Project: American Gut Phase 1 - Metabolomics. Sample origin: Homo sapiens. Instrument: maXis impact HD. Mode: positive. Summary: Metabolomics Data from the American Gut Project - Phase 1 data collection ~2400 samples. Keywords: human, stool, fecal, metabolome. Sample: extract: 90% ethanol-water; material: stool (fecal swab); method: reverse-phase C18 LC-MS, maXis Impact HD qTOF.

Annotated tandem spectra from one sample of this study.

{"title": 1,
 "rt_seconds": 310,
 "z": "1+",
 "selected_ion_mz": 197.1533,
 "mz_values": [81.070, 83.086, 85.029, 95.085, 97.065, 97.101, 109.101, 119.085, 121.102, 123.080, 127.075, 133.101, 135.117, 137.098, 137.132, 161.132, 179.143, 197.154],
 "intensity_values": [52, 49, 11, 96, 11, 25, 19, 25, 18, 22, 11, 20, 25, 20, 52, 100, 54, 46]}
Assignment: Composition C12H21O2+; not identified further.
Peak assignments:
  81.070 = C6H9+ loss of C6H12O2
  83.086 = C6H11+ loss of C6H10O2
  85.029 = C4H5O2+ loss of C8H16
  95.085 = C7H11+ loss of C5H10O2
  97.065 = C6H9O+ loss of C6H12O
  97.101 = C7H13+ loss of C5H8O2
  109.101 = C8H13+ loss of C4H8O2
  119.085 = C9H11+ loss of C3H10O2
  121.102 = C9H13+ loss of C3H8O2
  123.080 = C8H11O+ loss of C4H10O
  127.075 = C7H11O2+ loss of C5H10
  133.101 = C10H13+ loss of C2H8O2
  135.117 = C10H15+ loss of C2H6O2
  137.132 = C10H17+ loss of C2H4O2
  161.132 = C12H17+ loss of 2 H2O
  179.143 = C12H19O+ loss of H2O
  197.154 = precursor

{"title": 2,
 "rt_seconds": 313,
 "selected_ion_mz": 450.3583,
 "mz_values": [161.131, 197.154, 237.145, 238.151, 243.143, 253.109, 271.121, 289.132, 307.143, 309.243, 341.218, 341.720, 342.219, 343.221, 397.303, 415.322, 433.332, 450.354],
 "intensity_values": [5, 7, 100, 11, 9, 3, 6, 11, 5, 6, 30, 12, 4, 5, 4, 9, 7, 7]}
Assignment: No confident match or formula.

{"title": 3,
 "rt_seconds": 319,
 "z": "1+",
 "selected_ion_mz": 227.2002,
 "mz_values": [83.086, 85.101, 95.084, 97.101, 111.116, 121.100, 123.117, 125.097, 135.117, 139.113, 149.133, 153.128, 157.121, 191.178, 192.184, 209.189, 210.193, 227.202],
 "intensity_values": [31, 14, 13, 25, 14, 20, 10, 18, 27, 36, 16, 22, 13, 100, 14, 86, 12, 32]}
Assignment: Composition C14H27O2+; not identified further. Possibly formed in the source.
Peak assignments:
  83.086 = C6H11+ loss of C8H16O2
  85.101 = C6H13+ loss of C8H14O2
  97.101 = C7H13+ loss of C7H14O2
  111.116 = C8H15+ loss of C6H12O2
  121.100 = C9H13+ loss of C5H14O2
  123.117 = C9H15+ loss of C5H12O2
  125.097 = C8H13O+ loss of C6H14O
  191.178 = C14H23+ loss of 2 H2O
  209.189 = C14H25O+ loss of H2O
  227.202 = precursor

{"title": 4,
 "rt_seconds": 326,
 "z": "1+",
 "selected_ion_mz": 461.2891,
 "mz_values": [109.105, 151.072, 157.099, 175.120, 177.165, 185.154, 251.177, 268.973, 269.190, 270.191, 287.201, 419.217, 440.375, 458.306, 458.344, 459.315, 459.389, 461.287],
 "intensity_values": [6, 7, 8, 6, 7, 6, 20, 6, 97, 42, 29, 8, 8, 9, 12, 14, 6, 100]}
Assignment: Composition C27H41O6+; not identified further.
Peak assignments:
  185.154 = C11H21O2+
  269.190 = C19H25O+ loss of C8H16O5
  287.201 = C19H27O2+ loss of C8H14O4
  461.287 = precursor

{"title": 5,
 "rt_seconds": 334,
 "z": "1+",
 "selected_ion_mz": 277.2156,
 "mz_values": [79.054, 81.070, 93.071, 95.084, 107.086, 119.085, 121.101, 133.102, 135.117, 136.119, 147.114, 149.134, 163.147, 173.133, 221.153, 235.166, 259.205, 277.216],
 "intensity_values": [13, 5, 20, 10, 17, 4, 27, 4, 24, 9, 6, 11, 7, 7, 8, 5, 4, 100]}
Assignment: Composition C18H29O2+; not identified further.
Peak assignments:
  79.054 = C6H7+ loss of C12H22O2
  81.070 = C6H9+ loss of C12H20O2
  93.071 = C7H9+ loss of C11H20O2
  107.086 = C8H11+ loss of C10H18O2
  119.085 = C9H11+ loss of C9H18O2
  121.101 = C9H13+ loss of C9H16O2
  133.102 = C10H13+ loss of C8H16O2
  135.117 = C10H15+ loss of C8H14O2
  173.133 = C13H17+ loss of C5H12O2
  221.153 = C14H21O2+ loss of C4H8
  259.205 = C18H27O+ loss of H2O
  277.216 = precursor

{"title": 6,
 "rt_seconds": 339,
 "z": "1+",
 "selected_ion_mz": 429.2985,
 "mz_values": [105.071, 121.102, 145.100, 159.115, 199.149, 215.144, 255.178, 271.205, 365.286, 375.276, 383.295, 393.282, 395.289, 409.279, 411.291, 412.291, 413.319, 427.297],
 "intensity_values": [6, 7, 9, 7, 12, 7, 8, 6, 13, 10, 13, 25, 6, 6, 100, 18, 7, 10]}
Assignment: Composition C27H41O4+; not identified further.
Peak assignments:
  121.102 = C9H13+
  145.100 = C11H13+
  199.149 = C15H19+
  271.205 = C19H27O+ loss of C8H14O3
  383.295 = C26H39O2+ loss of CH2O2
  411.291 = C27H39O3+ loss of H2O

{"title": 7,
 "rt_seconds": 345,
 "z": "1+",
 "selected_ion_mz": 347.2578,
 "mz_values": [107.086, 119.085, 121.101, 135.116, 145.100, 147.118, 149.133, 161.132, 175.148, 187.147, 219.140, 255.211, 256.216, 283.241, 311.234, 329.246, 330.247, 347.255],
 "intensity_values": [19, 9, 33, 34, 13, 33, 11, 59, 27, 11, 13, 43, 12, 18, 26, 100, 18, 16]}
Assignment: Composition C22H35O3+; not identified further. Likely class: Steroids and steroid derivatives.
Peak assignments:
  107.086 = C8H11+
  119.085 = C9H11+
  121.101 = C9H13+
  135.116 = C10H15+
  145.100 = C11H13+
  147.118 = C11H15+
  149.133 = C11H17+ loss of C11H18O3
  161.132 = C12H17+ loss of C10H18O3
  175.148 = C13H19+ loss of C9H16O3
  255.211 = C19H27+ loss of C3H8O3
  283.241 = C21H31+ loss of CH2O2 + H2O
  329.246 = C22H33O2+ loss of H2O
  347.255 = precursor

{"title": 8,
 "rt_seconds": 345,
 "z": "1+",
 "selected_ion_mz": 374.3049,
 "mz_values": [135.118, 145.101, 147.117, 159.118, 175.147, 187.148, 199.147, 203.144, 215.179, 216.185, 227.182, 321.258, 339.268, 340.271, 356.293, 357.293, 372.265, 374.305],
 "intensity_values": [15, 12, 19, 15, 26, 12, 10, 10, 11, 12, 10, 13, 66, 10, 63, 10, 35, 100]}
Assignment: Composition C24H40NO2+; not identified further. Likely class: Steroids and steroid derivatives.
Possible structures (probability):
  0.37 CC(CCC(N)=O)C1CCC2C3CC=C4CC(O)CCC4(C)C3CCC12C as [M+H]+
  0.21 CC(CCC(N)=O)C1CCC2C3CCC4CC(O)CCC4(C)C3CC(O)C12C as [M+H-H2O]+
  0.10 CC(CCC(N)=O)C1CCC2C3=CCC4CC(O)CCC4(C)C3CCC21C as [M+H]+
  0.32 other
Peak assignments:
  145.101 = C11H13+
  147.117 = C11H15+
  187.148 = C14H19+ loss of C10H21NO2
  215.179 = C16H23+ loss of C8H17NO2
  321.258 = C24H33+ loss of 2 H2O + NH3
  339.268 = C24H35O+ loss of H2O + NH3
  356.293 = C24H38NO+ loss of H2O
  374.305 = precursor

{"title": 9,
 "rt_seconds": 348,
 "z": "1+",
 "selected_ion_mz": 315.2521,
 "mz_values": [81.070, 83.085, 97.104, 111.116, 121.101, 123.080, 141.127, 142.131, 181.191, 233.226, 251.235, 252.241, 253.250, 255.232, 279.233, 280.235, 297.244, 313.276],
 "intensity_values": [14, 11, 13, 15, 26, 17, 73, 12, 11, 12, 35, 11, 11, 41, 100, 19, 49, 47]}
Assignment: Likely formula C18H34O4 ([M+H]+, ion C18H35O4+).
Peak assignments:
  81.070 = C6H9+
  83.085 = C6H11+
  111.116 = C8H15+
  121.101 = C9H13+ loss of C9H22O4
  123.080 = C8H11O+ loss of C10H24O3
  141.127 = C9H17O+ loss of C9H18O3
  233.226 = C17H29+ loss of CH6O4
  255.232 = C16H31O2+ loss of C2H4O2
  279.233 = C18H31O2+ loss of 2 H2O

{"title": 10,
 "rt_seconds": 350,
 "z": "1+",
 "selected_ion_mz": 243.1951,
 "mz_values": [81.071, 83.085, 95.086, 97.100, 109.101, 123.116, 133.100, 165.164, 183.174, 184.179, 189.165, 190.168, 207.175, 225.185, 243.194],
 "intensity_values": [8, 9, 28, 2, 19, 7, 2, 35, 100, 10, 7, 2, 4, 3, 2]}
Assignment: Composition C14H27O3+; not identified further.
Peak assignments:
  81.071 = C6H9+ loss of C8H18O3
  83.085 = C6H11+ loss of C8H16O3
  95.086 = C7H11+ loss of C7H16O3
  109.101 = C8H13+ loss of C6H14O3
  123.116 = C9H15+ loss of C5H12O3
  165.164 = C12H21+ loss of C2H6O3
  183.174 = C12H23O+ loss of C2H4O2
  207.175 = C14H23O+ loss of 2 H2O
  243.194 = precursor

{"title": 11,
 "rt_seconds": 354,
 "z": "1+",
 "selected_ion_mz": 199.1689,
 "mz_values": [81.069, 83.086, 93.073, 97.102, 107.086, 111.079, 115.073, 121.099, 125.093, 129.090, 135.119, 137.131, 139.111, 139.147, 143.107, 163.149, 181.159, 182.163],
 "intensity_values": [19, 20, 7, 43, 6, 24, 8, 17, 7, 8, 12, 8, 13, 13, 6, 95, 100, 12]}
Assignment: Composition C12H23O2+; not identified further. Likely class: Lactones. Possibly formed in the source.
Peak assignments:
  81.069 = C6H9+ loss of C6H14O2
  83.086 = C6H11+ loss of C6H12O2
  97.102 = C7H13+ loss of C5H10O2
  107.086 = C8H11+ loss of C4H12O2
  111.079 = C7H11O+ loss of C5H12O
  129.090 = C7H13O2+ loss of C5H10
  139.111 = C9H15O+ loss of C3H8O
  143.107 = C8H15O2+ loss of C4H8
  163.149 = C12H19+ loss of 2 H2O
  181.159 = C12H21O+ loss of H2O

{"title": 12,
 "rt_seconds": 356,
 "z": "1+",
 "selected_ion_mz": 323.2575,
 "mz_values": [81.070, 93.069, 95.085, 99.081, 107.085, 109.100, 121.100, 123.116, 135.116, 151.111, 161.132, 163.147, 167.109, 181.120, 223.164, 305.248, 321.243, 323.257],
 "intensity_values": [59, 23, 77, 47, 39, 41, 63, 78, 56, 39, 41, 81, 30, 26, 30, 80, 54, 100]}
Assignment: Composition C20H35O3+; not identified further.
Peak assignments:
  81.070 = C6H9+
  93.069 = C7H9+
  95.085 = C7H11+
  99.081 = C6H11O+
  107.085 = C8H11+
  109.100 = C8H13+
  123.116 = C9H15+
  135.116 = C10H15+ loss of C10H20O3
  151.111 = C10H15O+ loss of C10H20O2
  161.132 = C12H17+ loss of C8H18O3
  163.147 = C12H19+ loss of C8H16O3
  305.248 = C20H33O2+ loss of H2O
  323.257 = precursor
